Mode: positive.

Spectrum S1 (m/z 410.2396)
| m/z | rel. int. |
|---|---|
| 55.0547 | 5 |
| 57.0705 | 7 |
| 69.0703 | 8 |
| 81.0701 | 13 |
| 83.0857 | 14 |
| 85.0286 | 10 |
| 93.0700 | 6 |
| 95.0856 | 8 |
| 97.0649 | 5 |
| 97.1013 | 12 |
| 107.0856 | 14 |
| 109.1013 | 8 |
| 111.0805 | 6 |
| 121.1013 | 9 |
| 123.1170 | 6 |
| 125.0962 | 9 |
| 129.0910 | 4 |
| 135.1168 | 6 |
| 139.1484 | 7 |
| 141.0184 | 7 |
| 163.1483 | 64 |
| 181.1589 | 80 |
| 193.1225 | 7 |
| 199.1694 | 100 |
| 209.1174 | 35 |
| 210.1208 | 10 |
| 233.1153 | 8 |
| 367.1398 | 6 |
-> C18H36NO9+; most likely C18H32O9 as [M+NH4]+. No structure assigned. Retention time: 4.0 min.
Fragment ions: 209.1174: C12H17O3+; 199.1694: C12H23O2+; 193.1225: C12H17O2+; 181.1589: C12H21O+; 163.1483: C12H19+; 141.0184: C6H5O4+; 139.1484: C10H19+; 135.1168: C10H15+; 129.0910: C7H13O2+; 125.0962: C8H13O+; 123.1170: C9H15+; 121.1013: C9H13+; 111.0805: C7H11O+; 109.1013: C8H13+; 107.0856: C8H11+; 97.1013: C7H13+; 97.0649: C6H9O+; 95.0856: C7H11+; 93.0700: C7H9+; 85.0286: C4H5O2+; 83.0857: C6H11+; 81.0701: C6H9+; 69.0703: C5H9+; 57.0705: C4H9+; 55.0547: C4H7+

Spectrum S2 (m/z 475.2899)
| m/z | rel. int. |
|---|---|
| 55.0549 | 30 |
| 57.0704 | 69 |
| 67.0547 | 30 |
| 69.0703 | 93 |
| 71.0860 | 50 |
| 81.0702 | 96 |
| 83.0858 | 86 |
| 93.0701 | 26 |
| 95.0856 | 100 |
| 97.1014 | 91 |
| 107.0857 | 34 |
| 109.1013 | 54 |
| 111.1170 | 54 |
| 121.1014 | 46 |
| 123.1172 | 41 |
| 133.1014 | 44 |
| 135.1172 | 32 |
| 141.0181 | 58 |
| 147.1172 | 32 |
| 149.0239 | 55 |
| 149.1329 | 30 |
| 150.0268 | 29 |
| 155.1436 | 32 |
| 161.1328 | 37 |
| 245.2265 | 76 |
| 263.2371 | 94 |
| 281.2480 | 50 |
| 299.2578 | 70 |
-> Composition C24H43O9+; not identified further. Retention time: 4.4 min.
Fragment ions: 299.2578: C18H35O3+; 281.2480: C18H33O2+; 263.2371: C18H31O+; 245.2265: C18H29+; 161.1328: C12H17+; 155.1436: C10H19O+; 149.1329: C11H17+; 149.0239: C8H5O3+; 147.1172: C11H15+; 141.0181: C6H5O4+; 135.1172: C10H15+; 133.1014: C10H13+; 123.1172: C9H15+; 121.1014: C9H13+; 111.1170: C8H15+; 109.1013: C8H13+; 107.0857: C8H11+; 97.1014: C7H13+; 95.0856: C7H11+; 93.0701: C7H9+; 83.0858: C6H11+; 81.0702: C6H9+; 71.0860: C5H11+; 69.0703: C5H9+; 67.0547: C5H7+; 57.0704: C4H9+; 55.0549: C4H7+

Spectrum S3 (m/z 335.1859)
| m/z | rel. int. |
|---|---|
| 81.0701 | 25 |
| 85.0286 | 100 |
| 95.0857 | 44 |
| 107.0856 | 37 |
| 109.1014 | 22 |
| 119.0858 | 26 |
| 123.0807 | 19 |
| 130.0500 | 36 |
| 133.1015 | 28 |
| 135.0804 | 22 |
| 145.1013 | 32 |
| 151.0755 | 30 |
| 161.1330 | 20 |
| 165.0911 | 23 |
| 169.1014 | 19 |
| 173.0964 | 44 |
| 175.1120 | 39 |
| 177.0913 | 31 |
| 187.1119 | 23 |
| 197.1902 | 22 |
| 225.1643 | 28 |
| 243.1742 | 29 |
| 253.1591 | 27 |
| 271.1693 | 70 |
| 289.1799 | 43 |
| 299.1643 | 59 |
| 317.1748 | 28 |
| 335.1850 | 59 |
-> Best ion formula, uncertain: C19H27O5+. Retention time: 4.0 min.
Fragment ions: 335.1850: C19H27O5+ (precursor); 317.1748: C19H25O4+ (loss of H2O); 299.1643: C19H23O3+ (loss of 2 H2O); 289.1799: C18H25O3+ (loss of CH2O2); 271.1693: C18H23O2+ (loss of CH2O2 + H2O); 253.1591: C18H21O+ (loss of CH6O4); 243.1742: C17H23O+ (loss of C2H4O4); 225.1643: C17H21+; 187.1119: C13H15O+; 177.0913: C11H13O2+; 175.1120: C12H15O+; 173.0964: C12H13O+; 169.1014: C13H13+; 165.0911: C10H13O2+; 161.1330: C12H17+; 151.0755: C9H11O2+; 145.1013: C11H13+; 135.0804: C9H11O+; 133.1015: C10H13+; 123.0807: C8H11O+; 119.0858: C9H11+; 109.1014: C8H13+; 107.0856: C8H11+; 95.0857: C7H11+; 85.0286: C4H5O2+; 81.0701: C6H9+

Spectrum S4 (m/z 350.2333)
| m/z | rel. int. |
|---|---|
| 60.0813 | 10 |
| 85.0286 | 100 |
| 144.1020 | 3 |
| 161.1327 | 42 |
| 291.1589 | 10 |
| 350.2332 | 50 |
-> Composition C20H32NO4+; not identified further. Class: Fatty Acyls. Retention time: 3.9 min.
Fragment ions: 350.2332: C20H32NO4+ (precursor); 291.1589: C17H23O4+ (loss of C3H9N); 161.1327: C12H17+; 85.0286: C4H5O2+; 60.0813: C3H10N+

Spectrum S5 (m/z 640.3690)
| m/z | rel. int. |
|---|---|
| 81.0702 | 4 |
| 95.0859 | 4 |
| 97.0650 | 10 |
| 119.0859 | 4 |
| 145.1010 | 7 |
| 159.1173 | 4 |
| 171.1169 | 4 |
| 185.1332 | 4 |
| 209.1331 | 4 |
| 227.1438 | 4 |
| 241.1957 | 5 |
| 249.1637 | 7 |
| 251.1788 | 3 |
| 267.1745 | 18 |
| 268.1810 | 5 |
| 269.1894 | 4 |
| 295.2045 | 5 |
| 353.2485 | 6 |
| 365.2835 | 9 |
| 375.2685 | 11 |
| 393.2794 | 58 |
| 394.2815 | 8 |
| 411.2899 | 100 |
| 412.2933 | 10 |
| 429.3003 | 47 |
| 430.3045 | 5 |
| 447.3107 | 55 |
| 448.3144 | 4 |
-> C33H54NO11+; most likely C33H50O11 as [M+NH4]+. No structure assigned. Class: Steroids and steroid derivatives. Retention time: 4.1 min.
Fragment ions: 447.3107: C27H43O5+; 429.3003: C27H41O4+; 411.2899: C27H39O3+; 365.2835: C26H37O+; 353.2485: C24H33O2+; 295.2045: C21H27O+; 267.1745: C19H23O+; 249.1637: C19H21+; 241.1957: C18H25+; 209.1331: C16H17+; 159.1173: C12H15+; 145.1010: C11H13+; 97.0650: C6H9O+; 81.0702: C6H9+

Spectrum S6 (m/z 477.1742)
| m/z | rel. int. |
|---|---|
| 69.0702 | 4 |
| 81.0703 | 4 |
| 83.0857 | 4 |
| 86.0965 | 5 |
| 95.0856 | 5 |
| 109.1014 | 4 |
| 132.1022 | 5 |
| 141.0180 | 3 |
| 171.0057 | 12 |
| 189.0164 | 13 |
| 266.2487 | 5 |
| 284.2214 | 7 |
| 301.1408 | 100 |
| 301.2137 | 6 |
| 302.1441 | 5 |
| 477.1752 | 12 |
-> C22H30NaO10+; most likely C22H30O10 as [M+Na]+. No structure assigned. Class: Organooxygen compounds. Retention time: 4.4 min.
Candidates for C22H30O10 [M+Na]+, with the chance of each: CCCCC(CC)COC(=O)c1ccccc1C(=O)OC1OC(C(=O)O)C(O)C(O)C1O (0.28); not listed (0.72)
Fragment ions: 477.1752: C22H30NaO10+ (precursor); 301.1408: C16H22NaO4+; 189.0164: C8H6NaO4+; 95.0856: C7H11+; 83.0857: C6H11+; 81.0703: C6H9+

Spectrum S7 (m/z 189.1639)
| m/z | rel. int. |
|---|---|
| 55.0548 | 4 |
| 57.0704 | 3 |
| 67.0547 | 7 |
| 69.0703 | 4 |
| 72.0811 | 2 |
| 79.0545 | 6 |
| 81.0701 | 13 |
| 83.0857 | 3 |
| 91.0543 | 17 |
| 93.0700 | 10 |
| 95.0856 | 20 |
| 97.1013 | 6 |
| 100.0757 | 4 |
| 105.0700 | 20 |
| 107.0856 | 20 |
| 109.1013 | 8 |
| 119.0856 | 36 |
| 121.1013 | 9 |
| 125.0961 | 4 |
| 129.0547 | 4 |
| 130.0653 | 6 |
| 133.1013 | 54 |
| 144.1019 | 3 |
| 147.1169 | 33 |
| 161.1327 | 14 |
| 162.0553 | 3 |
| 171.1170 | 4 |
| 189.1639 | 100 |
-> Composition C14H21+; not identified further. Retention time: 3.8 min.
Fragment ions: 189.1639: C14H21+ (precursor); 161.1327: C12H17+ (loss of C2H4); 147.1169: C11H15+ (loss of C3H6); 133.1013: C10H13+ (loss of C4H8); 121.1013: C9H13+ (loss of C5H8); 119.0856: C9H11+ (loss of C5H10); 109.1013: C8H13+ (loss of C6H8); 107.0856: C8H11+ (loss of C6H10); 105.0700: C8H9+ (loss of C6H12); 97.1013: C7H13+ (loss of C7H8); 95.0856: C7H11+ (loss of C7H10); 93.0700: C7H9+ (loss of C7H12); 91.0543: C7H7+ (loss of C7H14); 83.0857: C6H11+; 81.0701: C6H9+; 79.0545: C6H7+; 69.0703: C5H9+; 67.0547: C5H7+; 57.0704: C4H9+; 55.0548: C4H7+

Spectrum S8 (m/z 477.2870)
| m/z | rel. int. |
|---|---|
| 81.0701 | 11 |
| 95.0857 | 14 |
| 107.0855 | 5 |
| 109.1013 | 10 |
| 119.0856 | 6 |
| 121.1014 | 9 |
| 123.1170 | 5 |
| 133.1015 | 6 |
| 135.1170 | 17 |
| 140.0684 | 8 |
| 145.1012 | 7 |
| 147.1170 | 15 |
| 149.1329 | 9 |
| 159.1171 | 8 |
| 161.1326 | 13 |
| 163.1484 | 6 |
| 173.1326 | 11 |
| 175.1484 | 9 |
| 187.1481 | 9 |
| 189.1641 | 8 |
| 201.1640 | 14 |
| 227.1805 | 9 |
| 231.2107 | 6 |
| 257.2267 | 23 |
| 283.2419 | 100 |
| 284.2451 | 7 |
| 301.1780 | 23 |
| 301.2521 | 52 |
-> Best ion formula, uncertain: C27H41O7+. Class: Steroids and steroid derivatives. Retention time: 4.3 min.
Fragment ions: 301.2521: C21H33O+; 283.2419: C21H31+; 257.2267: C19H29+; 231.2107: C17H27+; 227.1805: C17H23+; 201.1640: C15H21+; 189.1641: C14H21+; 187.1481: C14H19+; 175.1484: C13H19+; 173.1326: C13H17+; 163.1484: C12H19+; 161.1326: C12H17+; 159.1171: C12H15+; 149.1329: C11H17+; 147.1170: C11H15+; 145.1012: C11H13+; 135.1170: C10H15+; 133.1015: C10H13+; 123.1170: C9H15+; 121.1014: C9H13+; 119.0856: C9H11+; 109.1013: C8H13+; 107.0855: C8H11+; 95.0857: C7H11+; 81.0701: C6H9+

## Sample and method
Organism: Homo sapiens
Mass spectrometer: Q Exactive
Extract: methanol
Material: urine
Clinical group: healthy
Method: C18 positive ESI, Q Exactive
Dataset: Amerindians UrbanizationGradient
